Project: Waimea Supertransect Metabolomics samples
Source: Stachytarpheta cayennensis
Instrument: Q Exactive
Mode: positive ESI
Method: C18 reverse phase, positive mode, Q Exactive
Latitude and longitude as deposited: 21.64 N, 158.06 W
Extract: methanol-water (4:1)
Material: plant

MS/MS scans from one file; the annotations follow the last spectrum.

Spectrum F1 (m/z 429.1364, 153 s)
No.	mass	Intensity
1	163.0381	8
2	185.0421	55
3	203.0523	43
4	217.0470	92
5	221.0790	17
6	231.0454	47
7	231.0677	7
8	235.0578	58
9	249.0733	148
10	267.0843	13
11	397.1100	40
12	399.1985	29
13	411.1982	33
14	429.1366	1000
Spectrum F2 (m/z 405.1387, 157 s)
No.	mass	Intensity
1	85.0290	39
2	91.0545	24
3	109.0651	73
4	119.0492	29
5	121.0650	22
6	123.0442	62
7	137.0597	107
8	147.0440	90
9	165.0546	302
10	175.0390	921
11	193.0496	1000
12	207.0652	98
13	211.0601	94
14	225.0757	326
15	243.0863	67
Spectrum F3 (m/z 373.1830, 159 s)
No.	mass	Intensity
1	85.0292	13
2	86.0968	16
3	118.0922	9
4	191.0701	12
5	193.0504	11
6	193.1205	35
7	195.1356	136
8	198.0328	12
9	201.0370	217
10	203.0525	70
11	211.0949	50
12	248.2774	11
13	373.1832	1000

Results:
F1 (429.1364): Level 3: related to the [M+Na]+ ion of Theviridoside, COC(=O)C1=COC(OC2OC(CO)C(O)C(O)C2O)C2C(CO)=CCC12O, with +H2 (+2.0157 Da). Likely C17H26O11, observed as [M+Na]+. The formula is firmer than the structure.
Peak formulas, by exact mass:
- 185.0421 C6H10NaO5+
- 203.0523 C6H12NaO6+
- 217.0470 C10H10NaO4+
- 221.0790 C10H14NaO4+
- 235.0578 C10H12NaO5+
- 249.0733 C11H14NaO5+
- 267.0843 C11H16NaO6+
- 429.1366 C17H26NaO11+ (precursor)
F2 (405.1387): Ion C17H25O11+, likely [M+H]+ of C17H24O11; structure open. Class: Prenol lipids.
Peak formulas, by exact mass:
- 109.0651 C7H9O+
- 123.0442 C7H7O2+
- 137.0597 C8H9O2+
- 147.0440 C9H7O2+
- 165.0546 C9H9O3+
- 175.0390 C10H7O3+
- 193.0496 C10H9O4+
- 207.0652 C11H11O4+
- 211.0601 C10H11O5+
- 225.0757 C11H13O5+
- 243.0863 C11H15O6+
Candidates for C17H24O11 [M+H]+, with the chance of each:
- COC(=O)C1=COC(OC2OC(CO)C(O)C(O)C2O)C2C1C(=O)CC2(C)O (in silico), p=0.09
- 5,9-epi-7,8-didehydropenstemoside, COC(=O)C1=COC(OC2OC(CO)C(O)C(O)C2O)C2C(C)=CC(O)C12O, p=0.07
- Feretoside, COC(=O)C1=COC(OC2OC(CO)C(O)C(O)C2O)C2C(CO)=CC(O)C12, p=0.07
- COC(=O)C1=COC(OC2OC(CO)C(O)C(O)C2O)C2C1=CC(O)C2(C)O, p=0.04
- COC(=O)C1=COC(OC2OC(CO)C(O)C(O)C2O)C2C1(O)CC1OC12C, p=0.03
- something else, p=0.70
F3 (373.1830): Ion C16H30NaO8+, likely [M+Na]+ of C16H30O8; structure open. Class: Fatty Acyls.
Peak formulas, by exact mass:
- 85.0292 C4H5O2+
- 191.0701 C11H11O3+
- 193.0504 C10H9O4+
- 193.1205 C10H18NaO2+
- 195.1356 C10H20NaO2+
- 201.0370 C6H10NaO6+
- 203.0525 C6H12NaO6+
- 211.0949 C9H16NaO4+
- 373.1832 C16H30NaO8+ (precursor)
